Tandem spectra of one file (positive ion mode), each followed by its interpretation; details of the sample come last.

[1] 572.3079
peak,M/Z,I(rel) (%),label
1,81.070,7.0,C6H9+
2,98.060,36.3,C5H8NO+
3,99.044,15.3,C5H7O2+
4,107.085,8.9,C8H11+
5,110.096,15.1,C7H12N+
6,128.107,13.8,C7H14NO+
7,152.107,12.0,C9H14NO+
8,154.086,22.5,C8H12NO2+
9,170.118,10.3,C9H16NO2+
10,180.139,8.5,C11H18NO+
11,208.133,31.2,C12H18NO2+
12,213.124,7.1,
13,217.134,11.4,
14,222.149,6.8,C13H20NO2+
15,232.133,6.9,C14H18NO2+
16,245.129,8.6,
17,249.099,7.1,
18,250.144,38.1,C14H20NO3+
19,252.160,6.9,C14H22NO3+
20,268.155,45.8,C14H22NO4+
21,306.207,8.3,C18H28NO3+
22,332.222,10.1,C20H30NO3+
23,440.243,7.1,C26H34NO5+
24,458.254,38.4,C26H36NO6+
25,476.264,30.3,C26H38NO7+ loss of C2H8O4
26,494.274,100.0,C26H40NO8+ loss of C2H6O3
27,536.285,7.5,C28H42NO9+ loss of 2 H2O
28,554.295,11.2,C28H44NO10+ loss of H2O
Call: Composition C28H46NO11+; not identified further. It comes off at 290 s.

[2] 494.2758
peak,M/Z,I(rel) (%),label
1,69.069,5.5,C5H9+
2,70.065,38.9,C4H8N+
3,72.081,28.0,C4H10N+
4,74.060,6.7,C3H8NO+
5,84.081,9.0,C5H10N+
6,86.096,100.0,C5H12N+
7,87.100,22.3,
8,89.107,5.1,
9,98.060,19.9,C5H8NO+
10,110.071,11.3,
11,116.071,13.5,C5H10NO2+
12,120.081,9.2,C8H10N+
13,128.108,5.9,C7H14NO+
14,136.076,6.4,C8H10NO+
15,152.108,6.1,C9H14NO+
16,154.086,5.5,C8H12NO2+
17,162.091,4.9,C10H12NO+
18,201.123,7.0,
19,208.134,12.2,C12H18NO2+
20,213.124,10.9,
21,222.149,6.2,C13H20NO2+
22,250.144,10.4,C14H20NO3+
23,494.276,31.7,C26H40NO8+ precursor
Call: Composition C26H40NO8+; not identified further. Another ion of the same compound would help confirm this. It comes off at 290 s.

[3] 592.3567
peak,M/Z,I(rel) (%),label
1,84.044,4.6,
2,84.081,12.6,
3,86.060,4.7,
4,86.096,12.4,
5,87.044,31.6,C4H7O2+
6,89.060,58.3,C4H9O2+
7,103.039,100.0,C4H7O3+
8,116.071,12.3,
9,120.081,6.3,
10,122.071,8.3,
11,131.071,7.8,C6H11O3+
12,133.086,30.7,
13,147.065,6.1,C6H11O4+
14,175.097,4.3,C8H15O4+
15,177.113,4.6,C8H17O4+
16,235.119,6.1,C10H19O6+
17,350.207,6.5,
Call: Likely formula C25H50O14 ([M+NH4]+, ion C25H54NO14+). It comes off at 274 s.
Candidates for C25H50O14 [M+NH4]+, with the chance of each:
  COC(=O)COCCOCCOCCOCCOCCOCCOCCOCCOCCOCCOCCO, p=17%
  none of these, p=83%

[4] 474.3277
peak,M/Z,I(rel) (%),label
1,87.044,13.9,C4H7O2+
2,89.060,100.0,C4H9O2+
3,101.060,4.4,C5H9O2+
4,103.075,8.6,C5H11O2+
5,133.086,53.7,
6,147.102,9.1,C7H15O3+
7,177.112,8.5,C8H17O4+
Call: Likely formula C21H44O10 ([M+NH4]+, ion C21H48NO10+). It comes off at 289 s.
Candidates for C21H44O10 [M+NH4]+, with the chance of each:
  CCOCCOCCOCCOCCOCCOCCOCCOCCOCCOC, p=12%
  none of these, p=88%

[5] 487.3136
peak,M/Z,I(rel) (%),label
1,87.044,14.5,C4H7O2+
2,89.060,100.0,C4H9O2+
3,133.086,48.6,
4,177.113,7.7,C8H17O4+
Call: Composition C22H47O11+; not identified further. It comes off at 275 s.

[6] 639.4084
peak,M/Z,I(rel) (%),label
1,86.096,39.7,C5H12N+
2,98.060,14.9,C5H8NO+
3,126.055,9.4,C6H8NO2+
4,183.150,100.0,C10H19N2O+
5,195.113,5.2,C10H15N2O2+
6,211.145,63.3,C11H19N2O2+
7,219.135,15.6,
8,308.198,43.9,
9,312.193,12.3,
10,391.236,5.8,
11,393.288,12.5,C23H39NO4+•
12,409.247,7.1,
13,411.262,4.5,
14,421.283,21.8,
15,427.257,5.4,
16,429.272,25.5,
17,504.319,4.6,C26H42N5O5+
18,522.329,9.9,C26H44N5O6+
19,526.324,60.4,C25H44N5O7+
20,639.408,26.2,C31H55N6O8+ precursor
Call: Likely formula C31H54N6O8 ([M+H]+, ion C31H55N6O8+). It comes off at 284 s.

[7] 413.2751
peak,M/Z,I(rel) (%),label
1,87.044,13.2,C4H7O2+
2,89.060,100.0,C4H9O2+
3,101.060,10.4,C5H9O2+
4,103.075,14.5,C5H11O2+
5,133.086,33.5,
6,147.102,17.3,C7H15O3+
Call: Likely formula C19H40O9 ([M+H]+, ion C19H41O9+). It comes off at 281 s.

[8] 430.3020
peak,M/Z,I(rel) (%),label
1,87.044,11.7,C4H7O2+
2,89.060,100.0,C4H9O2+
3,103.075,8.9,C5H11O2+
4,133.086,44.2,
5,147.102,6.3,C7H15O3+
6,177.113,7.6,C8H17O4+
Call: Likely formula C19H40O9 ([M+NH4]+, ion C19H44NO9+). It comes off at 279 s.

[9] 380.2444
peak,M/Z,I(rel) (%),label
1,67.054,7.0,C5H7+
2,69.070,5.6,C5H9+
3,70.065,36.6,C4H8N+
4,72.081,6.0,C4H10N+
5,74.060,100.0,C3H8NO+
6,81.070,6.6,C6H9+
7,91.054,8.1,C7H7+
8,93.070,6.8,C7H9+
9,95.086,5.8,C7H11+
10,98.060,5.5,C5H8NO+
11,105.070,9.7,C8H9+
12,107.086,7.3,C8H11+
13,110.071,5.7,
14,110.096,6.5,C7H12N+
15,114.092,5.1,C6H12NO+
16,116.071,7.0,C5H10NO2+
17,119.086,10.0,C9H11+
18,120.081,6.0,C8H10N+
19,121.101,5.6,C9H13+
20,128.107,27.4,C7H14NO+
21,131.086,6.0,C10H11+
22,133.101,6.8,
23,143.086,5.6,C11H11+
24,145.101,12.0,C11H13+
25,147.117,5.5,C11H15+
26,159.117,8.9,C12H15+
27,171.118,5.9,C13H15+
28,380.246,16.0,C21H34NO5+ precursor
Call: Composition C21H34NO5+; not identified further. It comes off at 273 s.

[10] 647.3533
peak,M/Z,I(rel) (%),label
1,84.080,11.7,C5H10N+
2,86.060,4.4,C4H8NO+
3,86.096,15.9,C5H12N+
4,110.071,100.0,C5H8N3+
5,116.070,10.2,C5H10NO2+
6,122.071,4.2,C6H8N3+
7,123.079,5.9,
8,124.086,8.7,C6H10N3+
9,223.155,10.2,
10,251.150,8.5,C12H19N4O2+
11,391.210,49.8,C18H27N6O4+
12,419.204,91.8,C19H27N6O5+
13,504.295,16.7,
14,532.287,34.2,C25H38N7O6+
15,647.352,20.8,C30H47N8O8+ precursor
Call: Likely formula C30H46N8O8 ([M+H]+, ion C30H47N8O8+). It comes off at 282 s.

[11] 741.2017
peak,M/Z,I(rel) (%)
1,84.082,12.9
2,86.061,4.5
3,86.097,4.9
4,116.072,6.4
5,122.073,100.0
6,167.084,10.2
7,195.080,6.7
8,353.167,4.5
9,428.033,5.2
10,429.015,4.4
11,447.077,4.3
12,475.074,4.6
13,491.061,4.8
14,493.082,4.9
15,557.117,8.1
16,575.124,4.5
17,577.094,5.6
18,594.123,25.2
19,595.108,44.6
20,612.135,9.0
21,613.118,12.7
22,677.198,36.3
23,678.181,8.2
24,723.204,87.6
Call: Unassigned. It comes off at 277 s.

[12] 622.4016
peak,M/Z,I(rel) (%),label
1,87.044,22.6,C4H7O2+
2,89.060,100.0,C4H9O2+
3,131.070,4.3,C6H11O3+
4,133.086,56.2,
5,177.112,10.8,C8H17O4+
Call: Likely formula C27H56O14 ([M+NH4]+, ion C27H60NO14+). Likely class: Organooxygen compounds. It comes off at 278 s.
Candidates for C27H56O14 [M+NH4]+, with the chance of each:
  COCCOCCOCCOCCOCCOCCOCCOCCOCCOCCOCCOCCOCCO, p=30%
  CC(O)COCCOCCOCCOCCOCCOCCOCCOCCOCCOCCOCCOCCO (in silico), p=4%
  none of these, p=66%

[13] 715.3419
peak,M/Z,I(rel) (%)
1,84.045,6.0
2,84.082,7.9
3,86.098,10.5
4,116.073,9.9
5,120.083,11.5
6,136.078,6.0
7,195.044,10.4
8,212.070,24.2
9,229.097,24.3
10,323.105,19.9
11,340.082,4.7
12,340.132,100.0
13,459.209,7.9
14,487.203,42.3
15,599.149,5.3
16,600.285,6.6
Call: No confident match or formula. It comes off at 288 s.

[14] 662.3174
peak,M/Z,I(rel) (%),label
1,84.080,8.4,C5H10N+
2,86.096,12.2,C5H12N+
3,87.055,7.3,C3H7N2O+
4,120.081,51.4,C8H10N+
5,155.081,22.9,C7H11N2O2+
6,177.102,22.0,C10H13N2O+
7,185.092,43.4,C8H13N2O3+
8,210.087,7.2,C9H12N3O3+
9,212.092,8.7,
10,213.087,67.6,C9H13N2O4+
11,229.118,7.7,C10H17N2O4+
12,235.072,8.6,
13,246.145,16.5,C10H20N3O4+
14,252.098,41.8,C11H14N3O4+
15,262.119,10.4,C13H16N3O3+
16,270.109,100.0,
17,274.156,7.0,C15H20N3O2+
18,302.151,13.3,C16H20N3O3+
19,303.065,9.1,C19H11O4+
20,312.135,12.4,C17H18N3O3+
21,371.172,9.1,C19H23N4O4+
22,389.183,54.5,
23,393.215,7.3,
24,417.178,55.1,
25,531.221,15.6,
26,532.205,7.5,C24H30N5O9+
27,645.289,9.0,C30H41N6O10+ loss of NH3
28,662.316,17.3,C30H44N7O10+ precursor
Call: Likely formula C30H43N7O10 ([M+H]+, ion C30H44N7O10+). Likely class: Polypeptides. It comes off at 275 s.

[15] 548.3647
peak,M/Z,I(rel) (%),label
1,87.044,19.8,C4H7O2+
2,89.060,100.0,C4H9O2+
3,103.075,4.4,
4,131.070,4.4,C6H11O3+
5,133.086,49.7,
6,147.102,5.9,
7,177.112,10.5,C8H17O4+
Call: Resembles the [M+NH4]+ spectrum of undecaethylene glycol (OCCOCCOCCOCCOCCOCCOCCOCCOCCOCCOCCO, m/z 520.3328); the precursor differs by +C2H4. Ion C24H54NO12+, neutral C24H50O12. The scaffold is a hypothesis. It comes off at 281 s.

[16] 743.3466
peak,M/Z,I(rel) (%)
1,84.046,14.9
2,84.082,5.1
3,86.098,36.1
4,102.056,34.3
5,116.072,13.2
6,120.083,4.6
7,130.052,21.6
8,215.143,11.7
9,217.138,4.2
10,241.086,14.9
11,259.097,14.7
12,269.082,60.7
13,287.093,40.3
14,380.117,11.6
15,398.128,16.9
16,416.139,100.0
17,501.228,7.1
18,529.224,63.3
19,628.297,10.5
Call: No confident match or formula. It comes off at 280 s.

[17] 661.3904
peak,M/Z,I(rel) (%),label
1,348.189,5.2,
2,415.269,32.9,
3,443.264,7.6,
4,461.274,21.0,C22H38N4NaO5+
5,500.320,18.1,
6,516.316,6.4,C25H43N5NaO5+
7,518.295,16.1,C24H41N5NaO6+
8,544.310,7.8,C26H43N5NaO6+
9,562.322,80.2,
10,617.365,4.3,
11,661.390,100.0,C31H54N6NaO8+ precursor
Call: Likely formula C31H54N6O8 ([M+Na]+, ion C31H54N6NaO8+). Likely class: Polypeptides. Another ion of the same compound would help confirm this. It comes off at 284 s.

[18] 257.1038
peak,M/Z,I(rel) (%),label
1,159.092,11.4,C10H11N2+ loss of C3H2N2O2
2,171.079,6.4,
3,186.103,100.0,C11H12N3+ loss of C2HNO2
4,214.098,19.8,C12H12N3O+ loss of HNCO
5,257.104,20.8,C13H13N4O2+ precursor
Call: Composition C13H13N4O2+; not identified further. It comes off at 279 s.

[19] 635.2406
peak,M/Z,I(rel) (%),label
1,116.071,8.8,C5H10NO2+
2,166.050,10.2,C8H8NO3+
3,184.061,19.6,C8H10NO4+
4,194.045,6.7,C9H8NO4+
5,212.056,99.1,C9H10NO5+
6,217.134,42.6,C13H17N2O+
7,245.129,5.7,C14H17N2O2+
8,276.055,38.2,C10H14NO6S+
9,281.114,6.3,C13H17N2O5+
10,345.112,100.0,
11,373.108,42.0,C15H21N2O7S+
12,428.182,30.9,C22H26N3O6+
13,492.180,45.1,C23H30N3O7S+
14,520.175,13.1,C24H30N3O8S+
Call: Likely formula C29H38N4O10S ([M+H]+, ion C29H39N4O10S+). It comes off at 286 s.

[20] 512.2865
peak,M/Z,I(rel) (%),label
1,70.065,27.5,C4H8N+
2,74.060,24.4,C3H8NO+
3,81.033,7.4,C5H5O+
4,85.028,11.7,C4H5O2+
5,86.096,43.8,C5H12N+
6,87.099,10.4,
7,95.085,8.1,C7H11+
8,98.060,48.3,C5H8NO+
9,99.044,11.0,C5H7O2+
10,105.069,8.2,C8H9+
11,107.085,8.2,C8H11+
12,110.096,10.9,C7H12N+
13,127.039,9.0,C6H7O3+
14,128.107,22.6,C7H14NO+
15,145.049,10.5,C6H9O4+
16,154.086,12.1,C8H12NO2+
17,159.117,9.7,C12H15+
18,229.155,9.7,
19,250.155,22.6,
20,252.196,13.3,C15H26NO2+
21,284.140,8.5,
22,332.222,100.0,C20H30NO3+
23,350.233,27.1,C20H32NO4+
24,378.228,9.7,C21H32NO5+
25,396.240,9.8,
26,414.251,7.5,
27,476.265,8.0,C26H38NO7+ loss of 2 H2O
28,494.276,24.0,C26H40NO8+ loss of H2O
Call: Composition C26H42NO9+; not identified further. It comes off at 290 s.

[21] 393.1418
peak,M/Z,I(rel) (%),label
1,70.065,10.8,C4H8N+
2,72.081,6.0,C4H10N+
3,202.098,9.3,C11H12N3O+
4,230.093,6.8,C12H12N3O2+
5,233.093,7.4,C12H13N2O3+
6,245.093,10.0,C13H13N2O3+
7,255.077,4.2,C14H11N2O3+
8,258.075,12.9,C12H10N4O3+•
9,259.083,8.8,C12H11N4O3+
10,260.091,28.8,C12H12N4O3+•
11,273.099,100.0,C13H13N4O3+
12,316.093,4.9,C15H14N3O5+ loss of C2H7NO2
13,376.116,6.1,
14,393.141,22.6,C17H21N4O7+ precursor
Call: Likely formula C17H20N4O7 ([M+H]+, ion C17H21N4O7+). It comes off at 279 s.
Candidates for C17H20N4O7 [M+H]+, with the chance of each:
  Cc1cc2nc3c(=O)[nH]c(=O)nc-3n(CC(O)C(O)C(O)CO)c2cc1CO, p=18%
  COc1cc2c(cc1C)nc1c(=O)[nH]c(=O)nc-1n2CC(O)C(O)C(O)CO, p=14%
  Cc1cc2n(CC(O)C(O)C(O)CO)c3[nH]c(=O)[nH]c(=O)c3nc-2c(=O)c1C, p=8%
  Cc1cc2c(cc1C)N(CC(O)C(O)C(O)CO)C1=NC(=O)[NH+]([O-])C(=O)C1=N2, p=5%
  none of these, p=55%

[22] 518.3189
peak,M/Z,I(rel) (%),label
1,70.065,8.4,
2,72.081,5.0,
3,84.081,4.3,
4,87.044,30.9,C4H7O2+
5,89.060,44.4,C4H9O2+
6,103.039,100.0,C4H7O3+
7,103.075,4.3,C5H11O2+
8,117.055,7.1,C5H9O3+
9,131.071,4.1,C6H11O3+
10,133.086,26.9,
11,147.066,7.9,C6H11O4+
12,147.102,4.4,C7H15O3+
13,177.113,5.2,C8H17O4+
Call: Likely formula C22H44O12 ([M+NH4]+, ion C22H48NO12+). It comes off at 282 s.
Candidates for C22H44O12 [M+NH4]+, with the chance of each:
  CCOC(=O)COCCOCCOCCOCCOCCOCCOCCOCCOCCO (in silico), p=20%
  COC(=O)CCOCCOCCOCCOCCOCCOCCOCCOCCOCCO, p=3%
  none of these, p=77%

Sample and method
Source: Burkholderia
Mass spectrometer: Orbitrap ID-X
Extract: XAD resin
Method: Orbitrap ID-X LC-MS/MS
Project: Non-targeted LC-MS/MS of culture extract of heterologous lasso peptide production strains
